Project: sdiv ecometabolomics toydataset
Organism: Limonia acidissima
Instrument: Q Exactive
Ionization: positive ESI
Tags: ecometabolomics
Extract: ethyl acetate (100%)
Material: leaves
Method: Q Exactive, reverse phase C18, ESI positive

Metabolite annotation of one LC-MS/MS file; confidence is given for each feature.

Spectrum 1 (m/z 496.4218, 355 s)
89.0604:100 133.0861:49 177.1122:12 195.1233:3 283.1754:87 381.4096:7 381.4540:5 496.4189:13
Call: C26H58NO7+; most likely C26H54O7 as [M+NH4]+. No structure assigned. Likely class: Organooxygen compounds.
Chance of each structure for C26H54O7 [M+NH4]+: 0.30 3,6,9,12,15,18-Hexaoxadotriacontan-1-ol, CCCCCCCCCCCCCCOCCOCCOCCOCCOCCOCCO | 0.07 CCCCCCCCCCCCC(C)OCCOCCOCCOCCOCCOCCO (in silico) | 0.63 not listed
Peak assignments: 283.1754 C12H27O7+ | 496.4189 C26H58NO7+ precursor

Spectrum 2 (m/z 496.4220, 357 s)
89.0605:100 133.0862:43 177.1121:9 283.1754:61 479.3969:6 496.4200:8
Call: C26H58NO7+; most likely C26H54O7 as [M+NH4]+. No structure assigned. Likely class: Organooxygen compounds.
Chance of each structure for C26H54O7 [M+NH4]+: 0.30 3,6,9,12,15,18-Hexaoxadotriacontan-1-ol, CCCCCCCCCCCCCCOCCOCCOCCOCCOCCOCCO | 0.07 CCCCCCCCCCCCC(C)OCCOCCOCCOCCOCCOCCO (in silico) | 0.63 not listed
Peak assignments: 283.1754 C12H27O7+ | 479.3969 C26H55O7+ (NH3 lost) | 496.4200 C26H58NO7+ precursor

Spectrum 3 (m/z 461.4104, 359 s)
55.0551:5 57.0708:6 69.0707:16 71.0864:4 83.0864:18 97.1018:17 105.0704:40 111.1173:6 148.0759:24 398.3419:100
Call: Best ion formula, uncertain: C29H53N2O2+.
Peak assignments: 55.0551 C4H7+ | 57.0708 C4H9+ | 69.0707 C5H9+ | 83.0864 C6H11+ | 97.1018 C7H13+ | 105.0704 C8H9+ | 111.1173 C8H15+ | 148.0759 C9H10NO+ | 398.3419 C27H44NO+ (C2H9NO lost)

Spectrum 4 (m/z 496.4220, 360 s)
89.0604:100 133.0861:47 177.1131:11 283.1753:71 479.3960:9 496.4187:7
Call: C26H58NO7+; most likely C26H54O7 as [M+NH4]+. No structure assigned. Likely class: Organooxygen compounds.
Chance of each structure for C26H54O7 [M+NH4]+: 0.30 3,6,9,12,15,18-Hexaoxadotriacontan-1-ol, CCCCCCCCCCCCCCOCCOCCOCCOCCOCCOCCO | 0.07 CCCCCCCCCCCCC(C)OCCOCCOCCOCCOCCOCCO (in silico) | 0.63 not listed
Peak assignments: 283.1753 C12H27O7+ | 479.3960 C26H55O7+ (NH3 lost) | 496.4187 C26H58NO7+ precursor

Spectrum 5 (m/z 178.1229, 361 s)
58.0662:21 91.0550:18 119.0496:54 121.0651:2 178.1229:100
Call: Ion formula C11H16NO+; adduct and structure open. Likely class: Benzene and substituted derivatives.
Chance of each structure for C11H16NO [M]+: 0.34 (3-formylphenyl)methyl-trimethylazanium, C[N+](C)(C)Cc1cccc(C=O)c1 | 0.27 (2-formylphenyl)methyl-trimethylazanium, C[N+](C)(C)Cc1ccccc1C=O | 0.16 trimethyl(phenacyl)azanium, C[N+](C)(C)CC(=O)c1ccccc1 | 0.04 (4-formylphenyl)methyl-trimethylazanium, C[N+](C)(C)Cc1ccc(C=O)cc1 | 0.19 not listed
Peak assignments: 58.0662 C3H8N+ (C8H8O lost) | 91.0550 C7H7+ (C4H9NO lost) | 119.0496 C8H7O+ (C3H9N lost) | 121.0651 C8H9O+ (C3H7N lost) | 178.1229 C11H16NO+ precursor
